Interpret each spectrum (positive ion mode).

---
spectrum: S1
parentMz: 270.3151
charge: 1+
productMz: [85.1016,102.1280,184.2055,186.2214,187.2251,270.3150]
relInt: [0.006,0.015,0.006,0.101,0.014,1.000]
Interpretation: Composition C18H40N+; not identified further. Confidence 1.00. Eluted at 7.1 min.
Fragment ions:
- m/z 85.1016 C6H13+
- m/z 102.1280 C6H16N+
- m/z 184.2055 C12H26N+
- m/z 186.2214 C12H28N+
- m/z 270.3150 C18H40N+ precursor

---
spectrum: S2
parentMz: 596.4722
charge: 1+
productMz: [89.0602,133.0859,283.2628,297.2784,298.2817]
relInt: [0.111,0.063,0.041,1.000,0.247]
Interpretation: Ion C31H66NO9+, likely [M+NH4]+ of C31H62O9; structure open. Confidence 0.91. Eluted at 5.9 min.
Fragment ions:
- m/z 283.2628 C18H35O2+
- m/z 297.2784 C19H37O2+
Candidates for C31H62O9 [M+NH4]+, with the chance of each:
- CCCCCCCCCCCCCCCCC(=O)OCCOCCOCCOCCOCCOCCOCCO (in silico), p=0.20
- none of these, p=0.80

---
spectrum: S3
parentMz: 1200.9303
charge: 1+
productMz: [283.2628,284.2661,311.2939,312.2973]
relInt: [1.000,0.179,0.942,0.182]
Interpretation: No annotation. Eluted at 7.0 min.

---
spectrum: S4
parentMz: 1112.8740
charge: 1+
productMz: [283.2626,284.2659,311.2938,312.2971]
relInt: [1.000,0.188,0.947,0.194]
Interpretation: No confident match or formula. Eluted at 7.3 min.

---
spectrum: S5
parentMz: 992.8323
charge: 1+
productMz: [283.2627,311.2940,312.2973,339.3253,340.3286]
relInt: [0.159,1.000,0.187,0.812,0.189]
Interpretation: No annotation. Eluted at 6.7 min.

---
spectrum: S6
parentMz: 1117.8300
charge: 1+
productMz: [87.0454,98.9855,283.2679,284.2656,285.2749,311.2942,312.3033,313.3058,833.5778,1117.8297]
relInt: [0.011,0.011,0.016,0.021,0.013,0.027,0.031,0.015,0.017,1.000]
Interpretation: Unknown. Eluted at 7.2 min.

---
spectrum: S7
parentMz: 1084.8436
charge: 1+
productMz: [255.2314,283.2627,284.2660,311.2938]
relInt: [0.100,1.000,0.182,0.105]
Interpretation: Unknown. Eluted at 7.1 min.

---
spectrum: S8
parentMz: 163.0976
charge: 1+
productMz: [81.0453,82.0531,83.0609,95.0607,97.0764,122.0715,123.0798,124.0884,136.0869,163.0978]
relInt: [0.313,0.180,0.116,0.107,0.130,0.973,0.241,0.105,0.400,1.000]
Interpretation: Composition C8H11N4+; not identified further. Confidence 1.00. Eluted at 7.5 min.
Fragment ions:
- m/z 81.0453 C4H5N2+
- m/z 83.0609 C4H7N2+
- m/z 95.0607 C5H7N2+
- m/z 97.0764 C5H9N2+
- m/z 122.0715 C6H8N3+
- m/z 123.0798 C6H9N3+•
- m/z 136.0869 C7H10N3+
- m/z 163.0978 C8H11N4+ precursor

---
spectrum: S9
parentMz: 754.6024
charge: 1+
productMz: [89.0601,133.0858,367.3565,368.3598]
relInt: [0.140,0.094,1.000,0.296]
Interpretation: Ion C40H84NO11+, likely [M+NH4]+ of C40H80O11; structure open. Confidence 0.96. Eluted at 6.6 min.
Fragment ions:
- m/z 367.3565 C24H47O2+
Candidates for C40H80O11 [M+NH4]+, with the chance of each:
- CCCCCCCCCCCCCCCCCCCCCC(=O)OCCOCCOCCOCCOCCOCCOCCOCCOCCO (in silico), p=0.20
- none of these, p=0.80

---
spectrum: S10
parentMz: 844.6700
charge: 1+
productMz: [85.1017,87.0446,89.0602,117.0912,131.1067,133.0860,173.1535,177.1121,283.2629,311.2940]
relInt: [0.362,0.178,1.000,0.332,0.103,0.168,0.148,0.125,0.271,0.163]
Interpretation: Ion C44H94NO13+, likely [M+NH4]+ of C44H90O13; structure open. Confidence 0.97. Eluted at 6.2 min.
Fragment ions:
- m/z 85.1017 C6H13+
- m/z 87.0446 C4H7O2+
- m/z 117.0912 C6H13O2+
- m/z 131.1067 C7H15O2+
- m/z 173.1535 C10H21O2+
- m/z 283.2629 C18H35O2+
- m/z 311.2940 C20H39O2+

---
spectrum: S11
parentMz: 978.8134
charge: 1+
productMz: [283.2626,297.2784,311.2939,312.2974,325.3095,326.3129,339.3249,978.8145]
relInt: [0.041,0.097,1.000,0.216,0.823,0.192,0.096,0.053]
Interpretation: No confident match or formula. Eluted at 7.0 min.

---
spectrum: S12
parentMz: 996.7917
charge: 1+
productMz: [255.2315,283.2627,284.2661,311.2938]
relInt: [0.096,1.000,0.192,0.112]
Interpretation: No annotation. Eluted at 7.3 min.

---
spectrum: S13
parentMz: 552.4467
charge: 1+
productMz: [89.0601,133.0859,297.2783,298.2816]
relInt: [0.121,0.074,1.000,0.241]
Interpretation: Ion C29H62NO8+, likely [M+NH4]+ of C29H58O8; structure open. Confidence 0.99. Eluted at 5.9 min.
Fragment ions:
- m/z 297.2783 C19H37O2+
Candidates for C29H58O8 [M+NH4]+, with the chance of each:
- CCCCCCCCCCCCCCCCC(=O)OCCOCCOCCOCCOCCOCCO (in silico), p=0.12
- none of these, p=0.88

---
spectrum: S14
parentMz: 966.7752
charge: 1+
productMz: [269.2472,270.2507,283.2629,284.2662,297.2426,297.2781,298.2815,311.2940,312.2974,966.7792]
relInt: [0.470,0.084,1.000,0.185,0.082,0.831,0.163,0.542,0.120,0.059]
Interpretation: Not annotated. Eluted at 6.7 min.

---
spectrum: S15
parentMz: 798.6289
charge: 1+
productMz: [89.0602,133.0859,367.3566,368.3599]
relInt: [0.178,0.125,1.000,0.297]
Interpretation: Ion C42H88NO12+, likely [M+NH4]+ of C42H84O12; structure open. Confidence 0.95. Eluted at 6.6 min.
Fragment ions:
- m/z 367.3566 C24H47O2+
Candidates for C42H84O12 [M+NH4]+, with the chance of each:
- CCCCCCCCCCCCCCCCCCCCCC(=O)OCCOCCOCCOCCOCCOCCOCCOCCOCCOCCO (in silico), p=0.20
- none of these, p=0.80

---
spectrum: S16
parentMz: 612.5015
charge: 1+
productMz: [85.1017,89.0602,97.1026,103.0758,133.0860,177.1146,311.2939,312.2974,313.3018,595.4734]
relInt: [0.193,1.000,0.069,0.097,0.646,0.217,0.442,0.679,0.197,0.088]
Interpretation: Composition C32H70NO9+; not identified further. Confidence 0.99. Eluted at 5.9 min.
Fragment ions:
- m/z 85.1017 C6H13+
- m/z 103.0758 C5H11O2+
- m/z 311.2939 C20H39O2+

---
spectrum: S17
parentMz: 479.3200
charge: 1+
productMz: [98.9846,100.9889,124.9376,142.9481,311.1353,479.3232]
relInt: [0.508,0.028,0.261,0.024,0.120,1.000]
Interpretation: Unassigned. Eluted at 7.6 min.

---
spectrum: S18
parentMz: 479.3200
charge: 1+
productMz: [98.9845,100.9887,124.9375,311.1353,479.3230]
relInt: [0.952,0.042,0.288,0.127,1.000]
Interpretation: Unassigned. Eluted at 7.3 min.

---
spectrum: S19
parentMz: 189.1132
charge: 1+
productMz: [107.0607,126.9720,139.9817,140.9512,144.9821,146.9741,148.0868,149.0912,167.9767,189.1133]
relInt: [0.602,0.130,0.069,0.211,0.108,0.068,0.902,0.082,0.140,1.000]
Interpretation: Composition C10H13N4+; not identified further. Confidence 1.00. Eluted at 7.8 min.
Fragment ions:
- m/z 107.0607 C6H7N2+
- m/z 148.0868 C8H10N3+
- m/z 189.1133 C10H13N4+ precursor

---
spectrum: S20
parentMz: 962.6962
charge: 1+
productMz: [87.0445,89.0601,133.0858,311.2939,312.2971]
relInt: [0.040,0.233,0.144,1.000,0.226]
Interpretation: Ion C48H100NO17+, likely [M+NH4]+ of C48H96O17; structure open. Confidence 0.93. Eluted at 5.9 min.
Fragment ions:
- m/z 87.0445 C4H7O2+
- m/z 89.0601 C4H9O2+
- m/z 311.2939 C20H39O2+
Candidates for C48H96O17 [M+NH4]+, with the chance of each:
- CCCCCCCCCCCCCCCCCC(=O)OCCOCCOCCOCCOCCOCCOCCOCCOCCOCCOCCOCCOCCOCCOCCO (in silico), p=0.20
- none of these, p=0.80

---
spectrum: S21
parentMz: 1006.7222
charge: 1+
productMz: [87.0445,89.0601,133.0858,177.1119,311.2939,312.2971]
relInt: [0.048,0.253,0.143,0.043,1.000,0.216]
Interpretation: Ion C50H104NO18+, likely [M+NH4]+ of C50H100O18; structure open. Confidence 0.93. Eluted at 5.9 min.
Fragment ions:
- m/z 87.0445 C4H7O2+
- m/z 89.0601 C4H9O2+
- m/z 311.2939 C20H39O2+
Candidates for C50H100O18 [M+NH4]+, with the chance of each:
- CCCCCCCCCCCCCCCCCC(=O)OCCOCCOCCOCCOCCOCCOCCOCCOCCOCCOCCOCCOCCOCCOCCOCCO (in silico), p=0.21
- none of these, p=0.79

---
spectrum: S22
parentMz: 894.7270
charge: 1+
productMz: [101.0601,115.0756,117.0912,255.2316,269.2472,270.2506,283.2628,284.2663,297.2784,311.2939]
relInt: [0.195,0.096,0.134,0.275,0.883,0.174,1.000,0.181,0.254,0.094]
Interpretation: Not annotated. Eluted at 6.9 min.

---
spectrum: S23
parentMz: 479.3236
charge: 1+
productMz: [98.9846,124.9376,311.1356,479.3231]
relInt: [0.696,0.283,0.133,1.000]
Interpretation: No confident match or formula. Eluted at 7.4 min.

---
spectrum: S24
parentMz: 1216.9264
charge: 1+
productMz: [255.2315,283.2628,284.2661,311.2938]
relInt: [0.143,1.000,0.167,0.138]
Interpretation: Not annotated. Eluted at 6.9 min.

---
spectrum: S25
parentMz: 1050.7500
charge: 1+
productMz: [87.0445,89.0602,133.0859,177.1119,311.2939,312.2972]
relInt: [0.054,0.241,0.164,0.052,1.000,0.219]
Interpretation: Ion C52H108NO19+, likely [M+NH4]+ of C52H104O19; structure open. Confidence 0.92. Eluted at 5.9 min.
Fragment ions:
- m/z 87.0445 C4H7O2+
- m/z 89.0602 C4H9O2+
- m/z 311.2939 C20H39O2+
Candidates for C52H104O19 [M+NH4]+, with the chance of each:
- CCCCCCCCCCCCCCCCCC(=O)OCCOCCOCCOCCOCCOCCOCCOCCOCCOCCOCCOCCOCCOCCOCCOCCOCCO (in silico), p=0.19
- none of these, p=0.81

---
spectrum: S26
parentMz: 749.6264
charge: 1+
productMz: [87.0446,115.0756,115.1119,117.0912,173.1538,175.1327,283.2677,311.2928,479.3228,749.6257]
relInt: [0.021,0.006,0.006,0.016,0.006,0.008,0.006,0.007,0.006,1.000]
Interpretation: No annotation. Eluted at 7.5 min.

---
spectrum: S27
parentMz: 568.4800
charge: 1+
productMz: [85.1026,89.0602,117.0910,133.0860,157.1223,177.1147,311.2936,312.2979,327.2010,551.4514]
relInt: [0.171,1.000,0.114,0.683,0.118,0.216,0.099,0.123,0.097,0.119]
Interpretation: Composition C30H66NO8+; not identified further. Confidence 1.00. Eluted at 5.9 min.
Fragment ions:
- m/z 117.0910 C6H13O2+
- m/z 157.1223 C9H17O2+
- m/z 311.2936 C20H39O2+
- m/z 327.2010 C14H31O8+
- m/z 551.4514 C30H63O8+

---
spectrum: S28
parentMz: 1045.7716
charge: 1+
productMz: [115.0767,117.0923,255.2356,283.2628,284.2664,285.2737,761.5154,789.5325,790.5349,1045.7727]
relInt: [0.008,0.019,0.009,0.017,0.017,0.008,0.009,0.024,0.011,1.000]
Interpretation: No annotation. Eluted at 7.4 min.

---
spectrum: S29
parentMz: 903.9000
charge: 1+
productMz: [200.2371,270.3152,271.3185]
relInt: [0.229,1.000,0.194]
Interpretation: No confident match or formula. Eluted at 7.7 min.

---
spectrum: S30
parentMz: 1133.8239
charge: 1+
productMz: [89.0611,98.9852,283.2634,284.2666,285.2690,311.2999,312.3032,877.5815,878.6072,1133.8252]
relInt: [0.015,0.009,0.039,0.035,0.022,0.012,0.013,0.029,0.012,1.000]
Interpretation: Unassigned. Eluted at 7.1 min.

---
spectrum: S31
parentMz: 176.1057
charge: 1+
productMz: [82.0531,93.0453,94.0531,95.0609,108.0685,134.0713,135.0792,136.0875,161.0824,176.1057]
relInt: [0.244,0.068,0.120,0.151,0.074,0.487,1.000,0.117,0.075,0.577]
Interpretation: No annotation. Eluted at 7.5 min.

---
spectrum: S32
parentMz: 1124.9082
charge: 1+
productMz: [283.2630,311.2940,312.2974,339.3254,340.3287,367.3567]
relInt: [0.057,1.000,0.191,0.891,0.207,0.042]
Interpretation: No confident match or formula. Eluted at 6.7 min.

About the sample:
Organism or sample type: Homo sapiens
Mass spectrometer: Q Exactive
Preparation in this study: Dry skin swabs extracted and analysed by LC-MS on a Q Exactive; injection and extraction blanks included.
Time: 4 days since placement
Clinical group: pre rupture
Material: skin swab, left hip (dry swab)
Dataset: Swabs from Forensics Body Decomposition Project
Keywords: Corpse, Swab, Decomposition
MassIVE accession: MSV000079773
